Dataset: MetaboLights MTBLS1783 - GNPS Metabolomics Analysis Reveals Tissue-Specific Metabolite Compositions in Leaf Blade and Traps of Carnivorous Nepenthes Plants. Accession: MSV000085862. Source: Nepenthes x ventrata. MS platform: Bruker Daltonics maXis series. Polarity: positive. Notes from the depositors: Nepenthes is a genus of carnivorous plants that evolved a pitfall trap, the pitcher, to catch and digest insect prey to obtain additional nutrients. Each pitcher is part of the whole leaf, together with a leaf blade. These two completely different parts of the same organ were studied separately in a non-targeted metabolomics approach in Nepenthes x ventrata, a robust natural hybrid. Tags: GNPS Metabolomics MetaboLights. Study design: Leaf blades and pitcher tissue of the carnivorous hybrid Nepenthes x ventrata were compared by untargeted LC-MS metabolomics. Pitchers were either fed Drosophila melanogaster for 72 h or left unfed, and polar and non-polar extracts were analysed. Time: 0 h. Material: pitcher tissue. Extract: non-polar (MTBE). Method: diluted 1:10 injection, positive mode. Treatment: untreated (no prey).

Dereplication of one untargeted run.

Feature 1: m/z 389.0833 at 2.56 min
x: 61.0293 i: 5
x: 73.0292 i: 2 annotation: C3H5O2+
x: 97.0281 i: 3 annotation: C5H5O2+
x: 107.0487 i: 2 annotation: C7H7O+
x: 137.0665 i: 3
x: 185.0413 i: 24 annotation: C6H10NaO5+
x: 203.0492 i: 4
x: 226.0226 i: 4
x: 227.0312 i: 38 annotation: C11H8NaO4+
x: 389.0830 i: 100 annotation: C17H18NaO9+ precursor
-> Likely formula C17H18O9 ([M+Na]+, ion C17H18NaO9+).

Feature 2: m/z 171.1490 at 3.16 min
x: 46.0652 i: 100 annotation: C2H8N+
x: 47.0675 i: 8
x: 55.0545 i: 38 annotation: C4H7+
x: 69.0684 i: 5
x: 70.0687 i: 8
x: 72.0438 i: 71 annotation: C3H6NO+ (C6H13N lost)
x: 83.0849 i: 22 annotation: C6H11+ from *C1CCCCC1
x: 89.0706 i: 46 annotation: C3H9N2O+ (C6H10 lost)
x: 111.0928 i: 14
x: 171.1481 i: 12 annotation: C9H19N2O+ precursor
-> [M+H]+ of C9H18N2O: 3-Cyclohexyl-1,1-dimethylurea, CN(C)C(=O)NC1CCCCC1. Class: Organic carbonic acids and derivatives.
Possible structures for C9H18N2O [M+H]+ (probability): 3-Cyclohexyl-1,1-dimethylurea, CN(C)C(=O)NC1CCCCC1, p=0.90 | other, p=0.10

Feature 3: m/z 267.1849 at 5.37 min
x: 85.1009 i: 8 annotation: C6H13+
x: 139.0533 i: 12 annotation: C11H7+
x: 166.0654 i: 38 annotation: C12H8N+
x: 167.0722 i: 30 annotation: C12H9N+•
x: 168.0756 i: 8
x: 181.0757 i: 10 annotation: C12H9N2+ (C6H14 lost)
x: 182.0838 i: 31 annotation: C12H10N2+•
x: 183.0913 i: 100 annotation: C12H11N2+ (C6H12 lost)
x: 184.0947 i: 15
x: 267.1847 i: 63 annotation: C18H23N2+ precursor
-> Likely formula C18H22N2 ([M+H]+, ion C18H23N2+).

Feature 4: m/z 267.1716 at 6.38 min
x: 55.0556 i: 7
x: 57.0707 i: 8 annotation: C4H9+
x: 58.0725 i: 14
x: 69.0707 i: 9
x: 80.9754 i: 15
x: 83.0556 i: 13
x: 98.9835 i: 100 annotation: H4O4P+
x: 109.0994 i: 7
x: 116.9961 i: 10
x: 118.1243 i: 7
-> Likely formula C12H27O4P ([M+H]+, ion C12H28O4P+). Class: Organic phosphoric acids and derivatives.
Possible structures for C12H27O4P [M+H]+ (probability): Tributyl phosphate, CCCCOP(=O)(OCCCC)OCCCC, p=0.39 | Triisobutyl phosphate, CC(C)COP(=O)(OCC(C)C)OCC(C)C, p=0.12 | other, p=0.49

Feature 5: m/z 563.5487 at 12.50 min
x: 83.0852 i: 11 annotation: C6H11+
x: 97.1001 i: 11 annotation: C7H13+
x: 111.1159 i: 8 annotation: C8H15+
x: 114.0910 i: 6 annotation: C6H12NO+
x: 125.0960 i: 9 annotation: C8H13O+
x: 135.1157 i: 8 annotation: C10H15+
x: 139.1101 i: 10
x: 265.2538 i: 13
x: 282.2790 i: 100 annotation: C18H36NO+
x: 283.2815 i: 9
-> The ion is C36H71N2O2+. Class: Fatty Acyls.

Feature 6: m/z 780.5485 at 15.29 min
x: 86.0953 i: 3
x: 116.9948 i: 1
x: 125.0003 i: 4
x: 166.0613 i: 1
x: 183.8041 i: 1
x: 184.0727 i: 100 annotation: C5H15NO4P+
x: 185.0768 i: 11
x: 186.0756 i: 2
x: 780.5507 i: 10 annotation: C44H79NO8P+ precursor
-> Level 3: PC 36:5 | C44H78NO8P | [M+H]+.

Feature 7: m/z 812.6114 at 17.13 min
x: 86.0956 i: 3
x: 98.9886 i: 4
x: 99.0551 i: 6
x: 124.9994 i: 7 annotation: C2H6O4P+
x: 184.0736 i: 100 annotation: C5H15NO4P+
x: 185.0801 i: 12 annotation: C9H13O4+
x: 405.9298 i: 4
x: 809.5701 i: 3
x: 810.5910 i: 4
x: 812.6113 i: 13 annotation: C46H87NO8P+ precursor
-> Lipid: PC 38:3 (C46H86NO8P, [M+H]+).

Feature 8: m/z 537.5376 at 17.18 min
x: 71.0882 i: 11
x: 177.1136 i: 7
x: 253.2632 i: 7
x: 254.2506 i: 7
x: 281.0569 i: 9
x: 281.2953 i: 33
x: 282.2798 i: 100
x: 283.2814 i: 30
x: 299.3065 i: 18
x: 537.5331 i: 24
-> Unknown.

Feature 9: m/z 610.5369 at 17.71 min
x: 57.0698 i: 16 annotation: C4H9+
x: 71.0866 i: 14
x: 95.0857 i: 24 annotation: C7H11+
x: 109.1006 i: 20 annotation: C8H13+
x: 263.2390 i: 12
x: 313.2736 i: 100 annotation: C19H37O3+
x: 337.2732 i: 86 annotation: C21H37O3+
x: 338.2765 i: 17
x: 575.5065 i: 28
x: 576.5061 i: 20
-> [M+NH4]+ of DG 16:0_18:2, C37H68O5 (rule-based lipid annotation). Chain lengths come from the fragments; sn-positions and double-bond positions are open.

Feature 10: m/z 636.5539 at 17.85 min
x: 107.0850 i: 13 annotation: C8H11+
x: 123.1179 i: 12
x: 158.9671 i: 13
x: 284.6873 i: 12
x: 337.2727 i: 100 annotation: C21H37O3+
x: 338.2833 i: 14 annotation: C24H36N+
x: 339.2879 i: 55 annotation: C21H39O3+
x: 340.2952 i: 14
x: 601.5068 i: 13
x: 602.5248 i: 16 annotation: C39H70O4+•
-> Likely formula C39H70O5 ([M+NH4]+, ion C39H74NO5+). Class: Glycerolipids.

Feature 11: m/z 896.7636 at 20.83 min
x: 95.0855 i: 28 annotation: C7H11+
x: 135.1185 i: 18
x: 175.1446 i: 19
x: 191.1803 i: 16
x: 245.2312 i: 18
x: 263.2322 i: 50
x: 264.2434 i: 16
x: 337.2784 i: 32
x: 599.5026 i: 100 annotation: C39H67O4+
x: 600.5046 i: 51
-> Level 3: TG 54:6 | C57H98O6 | [M+NH4]+.
